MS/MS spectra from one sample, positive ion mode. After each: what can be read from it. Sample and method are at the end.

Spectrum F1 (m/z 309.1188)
- HIGH [> 40 %]: 85.0291 [C4H5O2+]
- MID [10–40 %]: 129.0550 [C6H9O3+]; 75.0448 [C3H7O2+]
- LOW [≤ 10 %]: 292.9298; 291.1339; 291.1022; 232.1183; 154.0864; 147.0661 [C6H11O4+]; 145.0507 [C6H9O4+]; 127.0398 [C6H7O3+]; 115.0398 [C5H7O3+]; 114.1400; 113.0604 [C6H9O2+]; 111.0447 [C6H7O2+]; 101.0607; 99.0447 [C5H7O2+]; 97.0294 [C5H5O2+]; 95.0498; 87.0451 [C4H7O2+]; 84.0863; 83.0501 [C5H7O+]; 82.8824; 81.0345 [C5H5O+]
Interpretation: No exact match. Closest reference: Trehalose, OCC1OC(OC2OC(CO)C(O)C(O)C2O)C(O)C(O)C1O ([M+H-H2O]+ 325.1129), shifted by -15.9949 (-O). Ion formula C12H21O9+. Treat the relationship as a lead only. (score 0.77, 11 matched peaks). Eluted at 47 s.

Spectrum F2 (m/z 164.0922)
- HIGH [> 40 %]: 85.0291 [C4H5O2+]; 75.0448 [C3H7O2+]
- MID [10–40 %]: 164.0934 [precursor]; 129.0550 [C6H9O3+]; 87.0448 [C4H7O2+]; 83.0499 [C5H7O+]
- LOW [≤ 10 %]: 147.0660 [C6H11O4+]; 146.0816 [C6H12NO3+]; 141.0259; 135.9461; 134.9629; 128.0708; 125.9615; 123.9455; 119.9753; 118.9679; 118.9436; 117.9603; 116.9518; 111.0447 [C6H7O2+]; 107.9518; 105.9355; 104.0533; 101.0606; 100.0763 [C5H10NO+]; 99.0448 [C5H7O2+]; 93.0709; 90.9484; 86.0607; 85.0528
Interpretation: The ion is C6H14NO4+. Likely class: Organooxygen compounds. Eluted at 50 s.

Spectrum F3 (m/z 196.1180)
- HIGH [> 40 %]: 87.0447 [C4H7O2+]; 75.0448 [C3H7O2+]
- MID [10–40 %]: 129.0548 [C6H9O3+]; 99.0446 [C5H7O2+]; 97.0289 [C5H5O2+]; 85.0290 [C4H5O2+]
- LOW [≤ 10 %]: 196.1174 [precursor]; 190.9541; 178.0863; 164.0923; 164.0339; 152.0705; 150.0917; 149.9620; 147.0653 [C6H11O4+]; 146.0810; 136.0759; 131.9512; 115.0394 [C5H7O3+]; 111.0447 [C6H7O2+]; 110.0606; 101.0601 [C5H9O2+]; 97.0765; 96.0449; 86.0608; 83.9644; 83.0499 [C5H7O+]
Interpretation: The ion is C7H18NO5+. Eluted at 52 s.

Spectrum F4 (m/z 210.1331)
- HIGH [> 40 %]: 192.0771; 85.0291 [C4H5O2+]
- MID [10–40 %]: 161.0811 [C7H13O4+]; 143.0706 [C7H11O3+]; 111.0445 [C6H7O2+]; 101.0239 [C4H5O3+]; 99.0447 [C5H7O2+]; 87.0448 [C4H7O2+]; 85.0655 [C5H9O+]; 83.0498 [C5H7O+]
- LOW [≤ 10 %]: 193.0728; 192.1034; 182.0934; 178.1086; 166.0859; 164.0709; 161.0452; 160.0972; 160.0764; 150.0922; 150.0551; 143.0339; 133.0646; 133.0498 [C5H9O4+]; 129.0549 [C6H9O3+]; 115.0758 [C6H11O2+]; 115.0395 [C5H7O3+]; 113.0604; 111.0083; 110.0605; 103.0397; 101.0601 [C5H9O2+]; 97.0767; 89.0605; 83.0133; 75.0449 [C3H7O2+]
Interpretation: C8H20NO5+; most likely C8H16O5 as [M+NH4]+. No structure assigned. Eluted at 61 s.

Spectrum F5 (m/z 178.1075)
- HIGH [> 40 %]: 114.0917; 85.0291 [C4H5O2+]
- MID [10–40 %]: 161.0813 [C7H13O4+]; 99.0446 [C5H7O2+]; 87.0447 [C4H7O2+]; 85.0654 [C5H9O+]; 83.0498 [C5H7O+]
- LOW [≤ 10 %]: 178.1087 [precursor]; 161.0693; 160.0977; 160.0764; 150.0915; 147.9637; 143.0706 [C7H11O3+]; 136.9482; 135.9460; 133.0517; 133.0327; 129.9535; 129.0556; 128.9511; 122.0641; 119.0494; 115.0757 [C6H11O2+]; 113.0600 [C6H9O2+]; 111.0444 [C6H7O2+]; 110.0605; 105.0380; 101.0605 [C5H9O2+]; 97.0659; 91.0552; 90.9486; 89.0605; 86.0608; 84.0451; 75.0450 [C3H7O2+]
Interpretation: The ion is C7H16NO4+. Eluted at 61 s.

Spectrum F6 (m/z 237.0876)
- HIGH [> 40 %]: 191.0817 [C10H11N2O2+]; 124.0396 [C6H6NO2+]
- MID [10–40 %]: 237.0875 [precursor]; 96.0450 [C5H6NO+]; 86.0607 [C4H8NO+]
- LOW [≤ 10 %]: 231.9339; 222.1082; 219.1131; 219.0787; 213.9228; 203.9392; 201.9229; 185.9278; 183.9124; 177.1026; 173.0717; 169.9330; 150.0556; 114.0553 [C5H8NO2+]; 106.0293; 78.0346
Interpretation: C11H13N2O4+; most likely C11H12N2O4 as [M+H]+. No structure assigned. Likely class: Carboxylic acids and derivatives. Eluted at 72 s.
Structure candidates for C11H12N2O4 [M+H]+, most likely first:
O=C(O)C1CC(O)CN1C(=O)c1ccccn1 (0.11)
other (0.89)

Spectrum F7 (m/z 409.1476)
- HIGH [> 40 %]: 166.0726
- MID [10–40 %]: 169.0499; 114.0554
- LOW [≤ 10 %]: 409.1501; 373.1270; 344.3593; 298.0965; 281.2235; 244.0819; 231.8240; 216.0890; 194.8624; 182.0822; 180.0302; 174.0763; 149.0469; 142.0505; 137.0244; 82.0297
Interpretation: Unassigned. Eluted at 77 s.

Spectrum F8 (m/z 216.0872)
- HIGH [> 40 %]: 170.0814 [C8H12NO3+]; 90.0556 [C3H8NO2+]
- MID [10–40 %]: 198.0764 [C9H12NO4+]; 99.0445 [C5H7O2+]; 88.0399 [C3H6NO2+]; 85.0291 [C4H5O2+]
- LOW [≤ 10 %]: 216.0850; 180.0659; 170.1188; 156.1030; 156.0657; 152.0711; 145.0500 [C6H9O4+]; 142.0866 [C7H12NO2+]; 142.0492; 139.0753; 128.0709 [C6H10NO2+]; 127.0396; 116.0349; 110.0605; 109.0294; 81.0343 [C5H5O+]
Interpretation: C9H14NO5+; most likely C9H13NO5 as [M+H]+. No structure assigned. Likely class: Carboxylic acids and derivatives. Eluted at 78 s.
Structure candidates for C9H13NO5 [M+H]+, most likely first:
CC(NC(=O)CC=CCC(=O)O)C(=O)O (in silico) (0.21)
other (0.79)

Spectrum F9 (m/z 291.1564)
- HIGH [> 40 %]: 193.0974 [C10H13N2O2+]; 169.0973 [C8H13N2O2+]
- MID [10–40 %]: 273.1458 [C12H21N2O5+]; 249.1451 [C10H21N2O5+]; 231.1339; 211.1081 [C10H15N2O3+]; 181.0973 [C9H13N2O2+]; 179.0817 [C9H11N2O2+]; 151.0867 [C8H11N2O+]; 137.0711 [C7H9N2O+]; 88.0763 [C4H10NO+]
- LOW [≤ 10 %]: 274.1091; 273.1201; 273.0876; 273.0461; 267.8838; 259.1087; 245.1281; 213.1243 [C10H17N2O3+]; 172.8058; 170.0819; 167.8685; 152.0711; 140.0708; 127.1114; 120.1348; 113.0044; 86.0607
Interpretation: C12H23N2O6+; most likely C12H22N2O6 as [M+H]+. No structure assigned. Eluted at 85 s.

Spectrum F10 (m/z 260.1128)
- HIGH [> 40 %]: 130.0865 [C6H12NO2+]
- MID [10–40 %]: 242.1026 [C11H16NO5+]; 196.0970 [C10H14NO3+]; 85.0291 [C4H5O2+]
- LOW [≤ 10 %]: 225.0764; 214.1070; 170.0815; 150.0914; 131.0340 [C5H7O4+]; 124.0760; 113.0602; 103.0394; 102.0917; 95.0499; 84.0815 [C5H10N+]
Interpretation: The ion is C11H18NO6+. Likely class: Carboxylic acids and derivatives. Eluted at 135 s.

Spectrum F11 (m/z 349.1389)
- HIGH [> 40 %]: 317.1136 [C16H17N2O5+]
- MID [10–40 %]: 349.1399 [precursor]; 257.0923 [C14H13N2O3+]; 229.0973 [C13H13N2O2+]
- LOW [≤ 10 %]: 331.1287; 331.0955; 313.1190; 299.1031; 289.1174; 288.1125; 285.0865; 247.7274; 243.0774; 239.0819; 230.0421; 228.0892; 215.0834; 212.8828; 208.1697; 121.0910
Interpretation: C17H21N2O6+; most likely C17H20N2O6 as [M+H]+. No structure assigned. Eluted at 146 s.

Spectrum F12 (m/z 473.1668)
- HIGH [> 40 %]: 428.1457 [C21H22N3O7+]; 383.1241 [C20H19N2O6+]; 315.1342 [C17H19N2O4+]
- MID [10–40 %]: 473.1664 [precursor]; 411.1181; 410.1347; 382.1403 [C20H20N3O5+]; 337.1181 [C16H19NO7+•]; 309.1235 [C18H17N2O3+]; 279.1128; 270.1130 [C16H16NO3+]; 269.1285
- LOW [≤ 10 %]: 456.1408 [C22H22N3O8+]; 455.1580 [C22H23N4O7+]; 438.1318 [C22H20N3O7+]; 393.1095; 392.1261 [C21H18N3O5+]; 365.1143 [C20H17N2O5+]; 355.1303 [C19H19N2O5+]; 354.1471 [C19H20N3O4+]; 353.1130; 349.1192; 347.1034 [C20H15N2O4+]; 327.1345; 325.1190 [C18H17N2O4+]; 311.1386; 307.1093; 298.1080 [C17H16NO4+]; 293.1292; 281.1286 [C17H17N2O2+]; 254.1183; 252.1023 [C16H14NO2+]; 240.1022 [C15H14NO2+]; 150.0553; 135.0682; 119.0732
Interpretation: C22H25N4O8+; most likely C22H24N4O8 as [M+H]+. No structure assigned. Likely class: Carboxylic acids and derivatives. Eluted at 147 s.
Structure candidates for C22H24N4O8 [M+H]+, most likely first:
NC(=O)C(O)C1NC(=O)C(N)Cc2ccc(O)c(c2)Oc2cccc(c2)CC(C(=O)O)NC1=O (0.30)
NC(=O)C(O)C1N=C(O)C(N)Cc2ccc(O)c(c2)Oc2ccc(cc2)CC(C(=O)O)N=C1O (0.12)
other (0.58)

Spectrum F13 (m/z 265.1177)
- HIGH [> 40 %]: 265.1185 [precursor]; 247.1081 [C13H15N2O3+]; 229.0974 [C13H13N2O2+]
- LOW [≤ 10 %]: 248.0933; 247.1442; 247.0247; 233.0924 [C12H13N2O3+]; 229.1322; 221.0786; 220.0964; 219.1139 [C12H15N2O2+]; 219.0648; 205.1004; 205.0635; 201.1036; 191.0702; 190.9851; 186.0922; 177.0546; 162.0918; 142.0503; 136.0762 [C8H10NO+]; 122.0718; 118.0657 [C8H8N+]; 112.0301; 104.0966; 103.0551; 101.0603; 98.0603; 96.0045; 86.0972; 85.0012; 84.0452; 82.9596
Interpretation: The ion is C13H17N2O4+. Eluted at 147 s.

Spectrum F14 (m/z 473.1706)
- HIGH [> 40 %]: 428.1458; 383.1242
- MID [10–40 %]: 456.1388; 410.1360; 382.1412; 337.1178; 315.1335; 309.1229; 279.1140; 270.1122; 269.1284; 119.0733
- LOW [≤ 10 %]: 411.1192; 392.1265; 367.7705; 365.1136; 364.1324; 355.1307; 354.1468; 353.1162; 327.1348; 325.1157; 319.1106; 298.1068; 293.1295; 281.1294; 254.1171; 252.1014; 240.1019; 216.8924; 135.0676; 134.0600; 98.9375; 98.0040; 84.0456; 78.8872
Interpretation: Unknown. Eluted at 148 s.

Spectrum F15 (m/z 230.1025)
- HIGH [> 40 %]: 198.0764 [C9H12NO4+]; 170.0814 [C8H12NO3+]; 104.0712 [C4H10NO2+]
- MID [10–40 %]: 102.0555 [C4H8NO2+]; 99.0446 [C5H7O2+]; 85.0291 [C4H5O2+]
- LOW [≤ 10 %]: 230.1019 [precursor]; 212.0923 [C10H14NO4+]; 188.0915; 184.0971 [C9H14NO3+]; 156.0657 [C7H10NO3+]; 152.0706 [C8H10NO2+]; 145.0496; 142.0869; 127.0395; 124.0870; 124.0761; 110.0604; 109.0289; 81.0341 [C5H5O+]
Interpretation: C10H16NO5+; most likely C10H15NO5 as [M+H]+. No structure assigned. Likely class: Carboxylic acids and derivatives. Eluted at 152 s.

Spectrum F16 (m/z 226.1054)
- HIGH [> 40 %]: 226.1056 [precursor]
- MID [10–40 %]: 166.0495; 103.0758 [C5H11O2+]
- LOW [≤ 10 %]: 209.1384; 208.1322; 208.0968; 208.0608; 194.0809; 194.0444; 180.1021; 180.0652; 167.0714 [C9H11O3+]; 166.0865 [C9H12NO2+]; 164.0708; 156.1018 [C8H14NO2+]; 154.0861 [C8H12NO2+]; 152.0702; 139.0756 [C8H11O2+]; 138.0919 [C8H12NO+]; 136.0750; 133.0860 [C6H13O3+]; 124.0758 [C7H10NO+]; 123.0809 [C8H11O+]; 122.0603 [C7H8NO+]; 121.0650 [C8H9O+]; 110.0591 [C4H9NNaO+]; 99.0440 [C5H7O2+]; 96.0818 [C6H10N+]; 90.0560 [C3H8NO2+]; 89.0604 [C4H9O2+]; 86.0606 [C4H8NO+]; 81.0704 [C6H9+]
Interpretation: C9H17NNaO4+; most likely C9H17NO4 as [M+Na]+. No structure assigned. This ion alone may not settle the call. Eluted at 154 s.

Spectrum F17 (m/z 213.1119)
- HIGH [> 40 %]: 213.1120 [precursor]; 195.1016 [C11H15O3+]; 177.0912 [C11H13O2+]; 165.0912 [C10H13O2+]; 149.0962 [C10H13O+]; 147.0806 [C10H11O+]; 131.0858 [C10H11+]; 119.0859 [C9H11+]; 107.0860 [C8H11+]
- MID [10–40 %]: 167.1068 [C10H15O2+]; 167.0703 [C9H11O3+]; 159.0807 [C11H11O+]; 153.0549 [C8H9O3+]; 135.0808 [C9H11O+]; 121.1015 [C9H13+]; 105.0704 [C8H9+]; 93.0704 [C7H9+]; 91.0548 [C7H7+]
- LOW [≤ 10 %]: 195.0653; 195.0293; 151.1116 [C10H15O+]; 149.0602 [C9H9O2+]; 139.0392 [C7H7O3+]; 137.0599 [C8H9O2+]; 135.0448 [C8H7O2+]; 133.1012 [C10H13+]; 133.0654 [C9H9O+]; 125.0601 [C7H9O2+]; 123.0808 [C8H11O+]; 121.0654 [C8H9O+]; 111.0442 [C6H7O2+]; 109.0652 [C7H9O+]; 107.0500 [C7H7O+]; 95.0497 [C6H7O+]; 81.0706 [C6H9+]; 79.0549 [C6H7+]
Interpretation: C11H17O4+; most likely C11H16O4 as [M+H]+. No structure assigned. Eluted at 155 s.

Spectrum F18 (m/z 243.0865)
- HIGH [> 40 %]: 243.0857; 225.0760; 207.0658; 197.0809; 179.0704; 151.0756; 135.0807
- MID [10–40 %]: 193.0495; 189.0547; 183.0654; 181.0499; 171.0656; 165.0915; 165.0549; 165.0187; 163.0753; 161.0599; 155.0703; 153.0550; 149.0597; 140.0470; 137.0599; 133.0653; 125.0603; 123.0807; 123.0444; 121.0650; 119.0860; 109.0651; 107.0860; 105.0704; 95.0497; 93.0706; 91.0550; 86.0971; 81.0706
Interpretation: Unassigned. Eluted at 157 s.

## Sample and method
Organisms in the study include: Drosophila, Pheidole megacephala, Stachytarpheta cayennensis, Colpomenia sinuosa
Instrument: Q Exactive
Method: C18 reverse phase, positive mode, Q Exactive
Latitude and longitude as deposited: 21.63 N, 158.05 W
Extract: methanol (100%)
Material: seawater dissolved organic matter
Dataset: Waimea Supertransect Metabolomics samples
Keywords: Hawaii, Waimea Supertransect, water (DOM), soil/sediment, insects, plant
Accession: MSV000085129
